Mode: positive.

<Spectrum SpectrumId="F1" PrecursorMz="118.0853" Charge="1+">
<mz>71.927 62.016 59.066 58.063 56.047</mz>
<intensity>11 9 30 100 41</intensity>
<assignment>"" "" "" "C3H8N+ (loss of C2H4O2)" ""</assignment>
</Spectrum>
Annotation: Composition C5H12NO2+; not identified further. Retention 4 s.

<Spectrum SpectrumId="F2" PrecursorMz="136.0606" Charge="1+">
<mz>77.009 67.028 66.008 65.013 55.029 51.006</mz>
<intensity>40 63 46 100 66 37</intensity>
<assignment>"" "C3H3N2+ (loss of C2H3N3)" "" "C3HN2+ (loss of C2H5N3)" "C2H3N2+ (loss of C3H3N3)" ""</assignment>
</Spectrum>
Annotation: Composition C5H6N5+; not identified further. Retention 22 s.

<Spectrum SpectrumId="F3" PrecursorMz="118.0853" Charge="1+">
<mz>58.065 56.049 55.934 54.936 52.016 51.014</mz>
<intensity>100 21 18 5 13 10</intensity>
<assignment>"C3H8N+ (loss of C2H4O2)" "C3H6N+ (loss of C2H6O2)" "" "" "" ""</assignment>
</Spectrum>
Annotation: Composition C5H12NO2+; not identified further. Retention 22 s.

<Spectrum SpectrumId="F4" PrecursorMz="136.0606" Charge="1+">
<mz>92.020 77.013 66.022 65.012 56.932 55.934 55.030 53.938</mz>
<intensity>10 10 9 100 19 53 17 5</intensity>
<assignment>"" "C4HN2+ (loss of CH5N3)" "" "C3HN2+ (loss of C2H5N3)" "" "" "C2H3N2+ (loss of C3H3N3)" ""</assignment>
</Spectrum>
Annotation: Composition C5H6N5+; not identified further. Retention 24 s.

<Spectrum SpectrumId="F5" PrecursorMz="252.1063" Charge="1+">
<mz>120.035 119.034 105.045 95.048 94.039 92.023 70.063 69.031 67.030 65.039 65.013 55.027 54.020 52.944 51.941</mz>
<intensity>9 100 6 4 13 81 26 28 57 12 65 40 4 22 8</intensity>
<assignment>"" "C5H3N4+ (loss of C5H11NO3)" "C6H5N2+ (loss of C4H9N3O3)" "" "C4H4N3+ (loss of C6H10N2O3)" "C4H2N3+ (loss of C6H12N2O3)" "C4H8N+ (loss of C6H6N4O3)" "" "C3H3N2+ (loss of C7H11N3O3)" "C5H5+ (loss of C5H9N5O3)" "C3HN2+ (loss of C7H13N3O3)" "" "" "" ""</assignment>
</Spectrum>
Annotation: Likely formula C10H13N5O3 ([M+H]+, ion C10H14N5O3+). Retention 29 s.
Ranked candidates for C10H13N5O3 [M+H]+: Deoxyadenosine, Nc1ncnc2c1ncn2C1CC(O)C(CO)O1 (0.18); cordycepin, Nc1ncnc2c1ncn2C1OC(CO)CC1O (0.06); 5'-deoxyadenosine, CC1OC(n2cnc3c(N)ncnc32)C(O)C1O (0.03); none of these (0.73)

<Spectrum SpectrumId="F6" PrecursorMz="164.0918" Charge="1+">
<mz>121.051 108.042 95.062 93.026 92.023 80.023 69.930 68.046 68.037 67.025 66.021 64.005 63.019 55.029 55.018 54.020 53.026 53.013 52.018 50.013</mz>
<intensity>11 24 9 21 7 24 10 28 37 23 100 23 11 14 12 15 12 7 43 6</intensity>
<assignment>"C5H5N4+ (loss of C2H5N)" "" "" "" "C4H2N3+ (loss of C3H8N2)" "C3H2N3+ (loss of C4H8N2)" "" "" "" "" "" "" "" "C2H3N2+ (loss of C5H7N3)" "" "" "" "C2HN2+ (loss of C5H9N3)" "C3H2N+ (loss of C4H8N4)" ""</assignment>
</Spectrum>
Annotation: Likely formula C7H9N5 ([M+H]+, ion C7H10N5+). Retention 34 s.
Ranked candidates: 6-dimethylaminopurine, CN(C)c1ncnc2nc[nH]c12 as [M+H]+ (0.39); 3,9-dimethyladenine, Cn1cnc2c(N)nc[n+](C)c21 as [M]+ (0.14); 3-ethyl-[1,2,4]triazolo[4,3-b]pyridazin-8-amine, CCc1nnc2c(N)ccnn12 as [M+H]+ (0.05); none of these (0.42)

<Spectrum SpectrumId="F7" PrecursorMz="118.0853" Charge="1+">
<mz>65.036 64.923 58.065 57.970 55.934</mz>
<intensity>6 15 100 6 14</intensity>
<assignment>"" "" "C3H8N+ (loss of C2H4O2)" "" ""</assignment>
</Spectrum>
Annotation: Composition C5H12NO2+; not identified further. Retention 34 s.

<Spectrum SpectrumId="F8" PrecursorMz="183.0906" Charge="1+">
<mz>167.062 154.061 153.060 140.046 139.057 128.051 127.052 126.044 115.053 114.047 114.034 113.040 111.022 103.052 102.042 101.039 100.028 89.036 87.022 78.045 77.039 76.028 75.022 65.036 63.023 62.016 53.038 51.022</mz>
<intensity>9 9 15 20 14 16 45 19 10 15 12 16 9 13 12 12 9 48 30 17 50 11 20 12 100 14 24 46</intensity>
<assignment>"" "" "" "" "" "C9H6N+ (loss of C3H5N)" "C10H7+ (loss of C2H4N2)" "" "C9H7+ (loss of C3H4N2)" "" "" "C9H5+ (loss of C3H6N2)" "" "" "" "C8H5+ (loss of C4H6N2)" "" "" "" "" "C6H5+ (loss of C6H6N2)" "" "" "" "C5H3+ (loss of C7H8N2)" "" "C4H5+ (loss of C8H6N2)" "C4H3+ (loss of C8H8N2)"</assignment>
</Spectrum>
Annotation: Likely formula C12H10N2 ([M+H]+, ion C12H11N2+). Retention 101 s.
Ranked candidates for C12H10N2 [M+H]+: 5,10-dihydrophenazine, c1ccc2c(c1)Nc1ccccc1N2 (0.07); 9H-carbazol-3-amine, Nc1ccc2[nH]c3ccccc3c2c1 (0.05); none of these (0.88)

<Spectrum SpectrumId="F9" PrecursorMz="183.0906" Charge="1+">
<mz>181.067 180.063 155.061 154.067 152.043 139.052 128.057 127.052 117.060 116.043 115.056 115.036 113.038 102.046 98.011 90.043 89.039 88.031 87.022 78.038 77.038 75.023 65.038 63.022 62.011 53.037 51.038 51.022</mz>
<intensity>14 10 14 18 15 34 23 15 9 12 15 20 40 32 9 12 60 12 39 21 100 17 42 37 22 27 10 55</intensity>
<assignment>"" "" "C10H7N2+ (loss of C2H4)" "" "" "" "" "C10H7+ (loss of C2H4N2)" "" "" "" "" "C9H5+ (loss of C3H6N2)" "" "" "" "C7H5+ (loss of C5H6N2)" "" "" "" "C6H5+ (loss of C6H6N2)" "" "C5H5+ (loss of C7H6N2)" "C5H3+ (loss of C7H8N2)" "" "C4H5+ (loss of C8H6N2)" "" "C4H3+ (loss of C8H8N2)"</assignment>
</Spectrum>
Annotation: Likely formula C12H10N2 ([M+H]+, ion C12H11N2+). Retention 102 s.
Ranked candidates for C12H10N2 [M+H]+: 5,10-dihydrophenazine, c1ccc2c(c1)Nc1ccccc1N2 (0.22); none of these (0.78)

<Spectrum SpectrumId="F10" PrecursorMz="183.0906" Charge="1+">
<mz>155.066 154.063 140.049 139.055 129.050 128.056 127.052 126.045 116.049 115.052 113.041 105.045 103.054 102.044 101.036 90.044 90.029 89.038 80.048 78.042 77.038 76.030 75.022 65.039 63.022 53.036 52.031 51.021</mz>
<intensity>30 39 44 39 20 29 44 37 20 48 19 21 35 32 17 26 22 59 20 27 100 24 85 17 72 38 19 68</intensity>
<assignment>"" "" "C10H6N+ (loss of C2H5N)" "C11H7+ (loss of CH4N2)" "" "" "C10H7+ (loss of C2H4N2)" "" "C8H6N+ (loss of C4H5N)" "C9H7+ (loss of C3H4N2)" "" "C6H5N2+ (loss of C6H6)" "C8H7+ (loss of C4H4N2)" "" "" "" "" "C7H5+ (loss of C5H6N2)" "C5H6N+ (loss of C7H5N)" "" "C6H5+ (loss of C6H6N2)" "" "" "C5H5+ (loss of C7H6N2)" "C5H3+ (loss of C7H8N2)" "" "" "C4H3+ (loss of C8H8N2)"</assignment>
</Spectrum>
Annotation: Likely formula C12H10N2 ([M+H]+, ion C12H11N2+). Retention 103 s.
Ranked candidates for C12H10N2 [M+H]+: 5,10-dihydrophenazine, c1ccc2c(c1)Nc1ccccc1N2 (0.15); none of these (0.85)

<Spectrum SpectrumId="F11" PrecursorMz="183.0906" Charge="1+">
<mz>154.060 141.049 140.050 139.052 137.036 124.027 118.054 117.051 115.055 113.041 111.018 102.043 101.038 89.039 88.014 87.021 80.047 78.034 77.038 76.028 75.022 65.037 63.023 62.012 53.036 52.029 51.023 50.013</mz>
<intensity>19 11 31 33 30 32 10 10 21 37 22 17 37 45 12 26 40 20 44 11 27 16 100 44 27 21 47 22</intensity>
<assignment>"" "" "C10H6N+ (loss of C2H5N)" "" "" "" "" "" "C9H7+ (loss of C3H4N2)" "" "" "" "C8H5+ (loss of C4H6N2)" "C7H5+ (loss of C5H6N2)" "" "" "" "C5H4N+ (loss of C7H7N)" "C6H5+ (loss of C6H6N2)" "" "" "C5H5+ (loss of C7H6N2)" "C5H3+ (loss of C7H8N2)" "" "" "" "C4H3+ (loss of C8H8N2)" ""</assignment>
</Spectrum>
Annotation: Likely formula C12H10N2 ([M+H]+, ion C12H11N2+). Retention 103 s.
Ranked candidates for C12H10N2 [M+H]+: 5,10-dihydrophenazine, c1ccc2c(c1)Nc1ccccc1N2 (0.07); 9H-carbazol-3-amine, Nc1ccc2[nH]c3ccccc3c2c1 (0.05); none of these (0.88)

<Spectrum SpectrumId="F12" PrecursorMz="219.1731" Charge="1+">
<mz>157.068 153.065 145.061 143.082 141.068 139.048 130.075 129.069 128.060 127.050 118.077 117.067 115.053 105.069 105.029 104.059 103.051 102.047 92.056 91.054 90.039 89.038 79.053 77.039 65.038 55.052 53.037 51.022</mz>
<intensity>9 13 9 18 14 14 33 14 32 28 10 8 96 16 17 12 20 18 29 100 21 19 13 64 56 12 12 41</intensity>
<assignment>"" "" "" "" "" "" "" "" "" "" "" "" "C9H7+ (loss of C6H16O)" "C8H9+ (loss of C7H14O)" "" "" "" "" "" "C7H7+ (loss of C8H16O)" "" "C7H5+ (loss of C8H18O)" "C6H7+ (loss of C9H16O)" "C6H5+ (loss of C9H18O)" "C5H5+ (loss of C10H18O)" "C4H7+ (loss of C11H16O)" "C4H5+ (loss of C11H18O)" "C4H3+ (loss of C11H20O)"</assignment>
</Spectrum>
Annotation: Composition C15H23O+; not identified further. Retention 104 s.

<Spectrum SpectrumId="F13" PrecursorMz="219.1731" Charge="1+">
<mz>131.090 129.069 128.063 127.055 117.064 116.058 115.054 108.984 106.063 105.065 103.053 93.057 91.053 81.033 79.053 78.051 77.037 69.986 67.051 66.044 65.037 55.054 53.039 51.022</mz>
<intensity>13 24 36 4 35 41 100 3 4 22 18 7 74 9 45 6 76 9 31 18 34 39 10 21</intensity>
<assignment>"" "" "" "" "" "" "C9H7+ (loss of C6H16O)" "" "" "" "C8H7+ (loss of C7H16O)" "" "C7H7+ (loss of C8H16O)" "C5H5O+ (loss of C10H18)" "C6H7+ (loss of C9H16O)" "" "C6H5+ (loss of C9H18O)" "" "" "" "C5H5+ (loss of C10H18O)" "C4H7+ (loss of C11H16O)" "C4H5+ (loss of C11H18O)" "C4H3+ (loss of C11H20O)"</assignment>
</Spectrum>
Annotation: Composition C15H23O+; not identified further. Retention 104 s.

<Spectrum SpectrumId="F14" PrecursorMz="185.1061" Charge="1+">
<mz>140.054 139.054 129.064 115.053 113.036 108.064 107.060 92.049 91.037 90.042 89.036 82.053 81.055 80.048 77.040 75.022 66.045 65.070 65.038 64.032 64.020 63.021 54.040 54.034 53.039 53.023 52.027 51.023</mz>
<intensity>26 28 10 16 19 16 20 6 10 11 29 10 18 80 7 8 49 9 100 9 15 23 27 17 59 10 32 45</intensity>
<assignment>"" "C11H7+ (loss of CH6N2)" "" "C9H7+ (loss of C3H6N2)" "" "" "C6H7N2+ (loss of C6H6)" "C6H6N+ (loss of C6H7N)" "" "" "" "" "" "C5H6N+ (loss of C7H7N)" "C6H5+ (loss of C6H8N2)" "" "" "" "C5H5+ (loss of C7H8N2)" "" "" "C5H3+ (loss of C7H10N2)" "" "C3H4N+ (loss of C9H9N)" "C4H5+ (loss of C8H8N2)" "" "" "C4H3+ (loss of C8H10N2)"</assignment>
</Spectrum>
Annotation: Likely formula C12H12N2 ([M+H]+, ion C12H13N2+). Retention 107 s.

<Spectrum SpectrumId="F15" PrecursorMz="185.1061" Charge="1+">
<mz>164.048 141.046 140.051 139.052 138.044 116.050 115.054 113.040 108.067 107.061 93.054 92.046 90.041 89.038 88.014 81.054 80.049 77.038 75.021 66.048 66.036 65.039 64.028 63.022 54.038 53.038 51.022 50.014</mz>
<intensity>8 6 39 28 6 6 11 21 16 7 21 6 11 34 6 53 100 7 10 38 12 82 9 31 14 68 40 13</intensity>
<assignment>"" "" "" "" "" "C8H6N+ (loss of C4H7N)" "C9H7+ (loss of C3H6N2)" "C9H5+ (loss of C3H8N2)" "" "C6H7N2+ (loss of C6H6)" "" "" "" "C7H5+ (loss of C5H8N2)" "" "" "C5H6N+ (loss of C7H7N)" "C6H5+ (loss of C6H8N2)" "" "" "" "C5H5+ (loss of C7H8N2)" "" "C5H3+ (loss of C7H10N2)" "" "C4H5+ (loss of C8H8N2)" "C4H3+ (loss of C8H10N2)" ""</assignment>
</Spectrum>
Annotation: Likely formula C12H12N2 ([M+H]+, ion C12H13N2+). Retention 107 s.

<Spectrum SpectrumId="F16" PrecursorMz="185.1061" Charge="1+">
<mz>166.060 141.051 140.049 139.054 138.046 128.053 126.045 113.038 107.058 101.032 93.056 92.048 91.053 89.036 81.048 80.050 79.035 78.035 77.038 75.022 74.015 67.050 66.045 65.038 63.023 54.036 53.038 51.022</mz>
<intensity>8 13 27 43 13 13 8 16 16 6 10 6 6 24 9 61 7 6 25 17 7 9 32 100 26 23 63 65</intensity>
<assignment>"" "" "C10H6N+ (loss of C2H7N)" "C11H7+ (loss of CH6N2)" "" "" "" "C9H5+ (loss of C3H8N2)" "" "" "" "C6H6N+ (loss of C6H7N)" "C7H7+ (loss of C5H6N2)" "" "" "C5H6N+ (loss of C7H7N)" "" "" "C6H5+ (loss of C6H8N2)" "" "" "" "" "C5H5+ (loss of C7H8N2)" "C5H3+ (loss of C7H10N2)" "" "C4H5+ (loss of C8H8N2)" "C4H3+ (loss of C8H10N2)"</assignment>
</Spectrum>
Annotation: Likely formula C12H12N2 ([M+H]+, ion C12H13N2+). Retention 108 s.

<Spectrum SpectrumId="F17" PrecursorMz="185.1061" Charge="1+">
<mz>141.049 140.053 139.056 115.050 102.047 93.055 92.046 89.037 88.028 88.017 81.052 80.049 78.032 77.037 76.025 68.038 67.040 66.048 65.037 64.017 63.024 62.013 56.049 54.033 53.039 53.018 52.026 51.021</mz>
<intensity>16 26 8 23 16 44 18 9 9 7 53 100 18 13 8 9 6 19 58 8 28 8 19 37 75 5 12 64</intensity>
<assignment>"" "" "" "" "" "" "" "C7H5+ (loss of C5H8N2)" "" "" "" "C5H6N+ (loss of C7H7N)" "" "C6H5+ (loss of C6H8N2)" "" "" "" "" "C5H5+ (loss of C7H8N2)" "C4H2N+ (loss of C8H11N)" "" "" "C3H6N+ (loss of C9H7N)" "C3H4N+ (loss of C9H9N)" "C4H5+ (loss of C8H8N2)" "" "" "C4H3+ (loss of C8H10N2)"</assignment>
</Spectrum>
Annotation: Likely formula C12H12N2 ([M+H]+, ion C12H13N2+). Retention 108 s.

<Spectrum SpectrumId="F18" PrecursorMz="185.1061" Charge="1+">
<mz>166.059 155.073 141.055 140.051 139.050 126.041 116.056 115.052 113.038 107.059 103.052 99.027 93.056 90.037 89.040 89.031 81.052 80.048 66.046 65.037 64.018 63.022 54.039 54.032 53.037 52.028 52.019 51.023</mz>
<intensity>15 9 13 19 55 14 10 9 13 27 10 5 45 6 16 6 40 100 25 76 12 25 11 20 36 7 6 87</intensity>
<assignment>"" "" "" "" "" "" "" "C9H7+ (loss of C3H6N2)" "C9H5+ (loss of C3H8N2)" "C6H7N2+ (loss of C6H6)" "C8H7+ (loss of C4H6N2)" "" "" "" "" "" "" "C5H6N+ (loss of C7H7N)" "" "C5H5+ (loss of C7H8N2)" "C4H2N+ (loss of C8H11N)" "C5H3+ (loss of C7H10N2)" "" "C3H4N+ (loss of C9H9N)" "C4H5+ (loss of C8H8N2)" "" "C3H2N+ (loss of C9H11N)" "C4H3+ (loss of C8H10N2)"</assignment>
</Spectrum>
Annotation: Likely formula C12H12N2 ([M+H]+, ion C12H13N2+). Retention 109 s.

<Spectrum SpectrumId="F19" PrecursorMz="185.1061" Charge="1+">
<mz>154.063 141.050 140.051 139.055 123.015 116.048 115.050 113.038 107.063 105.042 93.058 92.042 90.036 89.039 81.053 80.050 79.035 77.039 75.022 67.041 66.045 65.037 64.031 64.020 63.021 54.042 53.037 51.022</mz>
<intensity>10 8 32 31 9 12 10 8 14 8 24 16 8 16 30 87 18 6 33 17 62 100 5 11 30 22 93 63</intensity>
<assignment>"C11H8N+ (loss of CH5N)" "" "C10H6N+ (loss of C2H7N)" "C11H7+ (loss of CH6N2)" "" "C8H6N+ (loss of C4H7N)" "" "C9H5+ (loss of C3H8N2)" "" "" "" "" "" "C7H5+ (loss of C5H8N2)" "" "C5H6N+ (loss of C7H7N)" "" "C6H5+ (loss of C6H8N2)" "" "" "" "C5H5+ (loss of C7H8N2)" "" "" "" "" "C4H5+ (loss of C8H8N2)" "C4H3+ (loss of C8H10N2)"</assignment>
</Spectrum>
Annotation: Likely formula C12H12N2 ([M+H]+, ion C12H13N2+). Retention 110 s.

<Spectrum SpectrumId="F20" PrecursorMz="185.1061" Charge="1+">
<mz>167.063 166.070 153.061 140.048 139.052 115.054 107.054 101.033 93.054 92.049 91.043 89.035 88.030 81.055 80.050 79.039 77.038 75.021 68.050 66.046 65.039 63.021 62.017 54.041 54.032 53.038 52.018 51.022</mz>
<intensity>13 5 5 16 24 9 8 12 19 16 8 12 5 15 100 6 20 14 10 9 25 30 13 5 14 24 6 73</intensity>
<assignment>"" "" "" "C10H6N+ (loss of C2H7N)" "" "C9H7+ (loss of C3H6N2)" "" "" "" "C6H6N+ (loss of C6H7N)" "" "" "" "" "C5H6N+ (loss of C7H7N)" "" "C6H5+ (loss of C6H8N2)" "" "C4H6N+ (loss of C8H7N)" "" "C5H5+ (loss of C7H8N2)" "C5H3+ (loss of C7H10N2)" "" "" "C3H4N+ (loss of C9H9N)" "C4H5+ (loss of C8H8N2)" "C3H2N+ (loss of C9H11N)" "C4H3+ (loss of C8H10N2)"</assignment>
</Spectrum>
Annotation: Likely formula C12H12N2 ([M+H]+, ion C12H13N2+). Retention 110 s.

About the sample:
Organism: Antarctic bacteria
Acquired on: Agilent QTOF
Study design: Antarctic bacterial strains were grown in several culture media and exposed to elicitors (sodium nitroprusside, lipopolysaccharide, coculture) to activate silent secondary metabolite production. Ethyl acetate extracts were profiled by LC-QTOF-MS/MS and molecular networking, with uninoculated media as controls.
Medium: ISP4
Treatment: sodium nitroprusside (SNP)
Project: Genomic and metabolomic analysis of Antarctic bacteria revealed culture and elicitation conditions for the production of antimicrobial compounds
